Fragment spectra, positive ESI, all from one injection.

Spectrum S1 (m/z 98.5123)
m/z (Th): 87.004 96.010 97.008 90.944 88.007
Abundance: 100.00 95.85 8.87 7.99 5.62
No confident match or formula. Retention time: 645 s.

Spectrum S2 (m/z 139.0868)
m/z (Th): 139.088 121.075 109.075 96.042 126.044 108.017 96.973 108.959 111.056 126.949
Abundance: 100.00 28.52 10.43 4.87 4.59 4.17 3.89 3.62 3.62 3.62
Likely formula C7H10N2O ([M+H]+, ion C7H11N2O+). Confidence 0.91. Retention time: 778 s.
Candidates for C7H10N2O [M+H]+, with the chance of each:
(4-amino-5-methyl-3-pyridinyl)methanol, Cc1cncc(CO)c1N: 0.35
3-(2-methyl-1H-imidazol-5-yl)prop-2-en-1-ol, Cc1ncc(C=CCO)[nH]1: 0.15
(3,5-diaminophenyl)methanol, Nc1cc(N)cc(CO)c1: 0.04
other: 0.46

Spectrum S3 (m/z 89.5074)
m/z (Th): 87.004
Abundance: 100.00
Unknown. Retention time: 763 s.

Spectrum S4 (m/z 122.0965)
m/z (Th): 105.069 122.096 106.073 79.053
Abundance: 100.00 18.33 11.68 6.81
Composition C8H12N+; not identified further. Confidence 1.00. Retention time: 657 s.

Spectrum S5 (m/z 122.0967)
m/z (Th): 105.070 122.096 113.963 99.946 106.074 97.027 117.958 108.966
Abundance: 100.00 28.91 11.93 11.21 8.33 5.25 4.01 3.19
Composition C8H12N+; not identified further. Class: Benzene and substituted derivatives. Confidence 0.98. Retention time: 761 s.

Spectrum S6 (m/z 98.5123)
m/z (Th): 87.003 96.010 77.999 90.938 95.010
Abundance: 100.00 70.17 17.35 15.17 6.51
No annotation. Retention time: 779 s.

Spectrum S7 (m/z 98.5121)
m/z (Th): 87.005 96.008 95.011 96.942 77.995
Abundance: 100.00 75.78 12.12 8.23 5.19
Not annotated. Retention time: 665 s.

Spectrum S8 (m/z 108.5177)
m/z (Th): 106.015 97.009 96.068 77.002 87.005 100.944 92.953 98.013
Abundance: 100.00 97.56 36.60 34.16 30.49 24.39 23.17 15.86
Not annotated. Retention time: 723 s.

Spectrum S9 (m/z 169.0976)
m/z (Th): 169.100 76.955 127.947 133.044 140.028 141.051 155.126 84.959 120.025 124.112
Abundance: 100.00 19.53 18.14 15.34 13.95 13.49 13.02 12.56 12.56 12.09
Unassigned. Retention time: 643 s.

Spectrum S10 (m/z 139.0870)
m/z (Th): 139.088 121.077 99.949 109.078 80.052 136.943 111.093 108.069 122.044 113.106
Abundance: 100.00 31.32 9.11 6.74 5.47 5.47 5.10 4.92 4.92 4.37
Likely formula C7H10N2O ([M+H]+, ion C7H11N2O+). Confidence 0.96. Retention time: 779 s.
Candidates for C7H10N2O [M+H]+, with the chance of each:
CCc1cncc(CO)n1 (in silico): 0.07
2-(4,5-dihydro-1H-imidazol-2-yl)but-3-enal, C=CC(C=O)C1=NCCN1: 0.05
(5-cyclopropyl-1H-imidazol-2-yl)methanol, OCc1ncc(C2CC2)[nH]1: 0.04
other: 0.84

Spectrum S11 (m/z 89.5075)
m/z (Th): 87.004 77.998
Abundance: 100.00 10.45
Unknown. Retention time: 765 s.

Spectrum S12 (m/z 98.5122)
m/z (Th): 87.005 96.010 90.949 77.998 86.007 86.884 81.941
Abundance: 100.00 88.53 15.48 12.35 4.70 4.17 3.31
No confident match or formula. Retention time: 774 s.

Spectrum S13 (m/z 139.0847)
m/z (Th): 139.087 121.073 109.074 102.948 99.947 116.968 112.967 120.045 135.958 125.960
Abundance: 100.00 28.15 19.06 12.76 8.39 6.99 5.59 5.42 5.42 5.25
No confident match or formula. Retention time: 628 s.

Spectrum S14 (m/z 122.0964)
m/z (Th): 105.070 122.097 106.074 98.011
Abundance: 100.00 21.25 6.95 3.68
Composition C8H12N+; not identified further. Class: Benzene and substituted derivatives. Confidence 1.00. Retention time: 744 s.

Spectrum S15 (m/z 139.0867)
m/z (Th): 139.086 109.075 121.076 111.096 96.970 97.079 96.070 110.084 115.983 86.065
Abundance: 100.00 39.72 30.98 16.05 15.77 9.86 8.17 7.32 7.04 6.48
Likely formula C7H10N2O ([M+H]+, ion C7H11N2O+). Confidence 0.96. Retention time: 781 s.
Candidates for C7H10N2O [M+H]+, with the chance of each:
2-(1-ethylpyrazol-3-yl)acetaldehyde, CCn1ccc(CC=O)n1: 0.07
2-(3-methylpyrazin-2-yl)ethanol, Cc1nccnc1CCO: 0.04
1,2,3,7-tetrahydropyrazolo[1,2-a]pyrazole-3-carbaldehyde, O=CC1CCN2CC=CN12: 0.04
other: 0.85

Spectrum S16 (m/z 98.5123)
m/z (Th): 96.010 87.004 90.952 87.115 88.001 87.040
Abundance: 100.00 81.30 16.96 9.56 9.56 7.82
No annotation. Retention time: 780 s.

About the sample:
Study organism: Escherichia coli
Acquired on: maXis 4G
Study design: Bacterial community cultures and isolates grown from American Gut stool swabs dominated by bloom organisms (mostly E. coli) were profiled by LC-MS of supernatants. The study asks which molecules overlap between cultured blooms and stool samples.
Material: culture supernatant
Extract: solid-phase extraction, methanol eluate
Medium: tryptic soy broth
Study: AMG Bloom Attack
Accession: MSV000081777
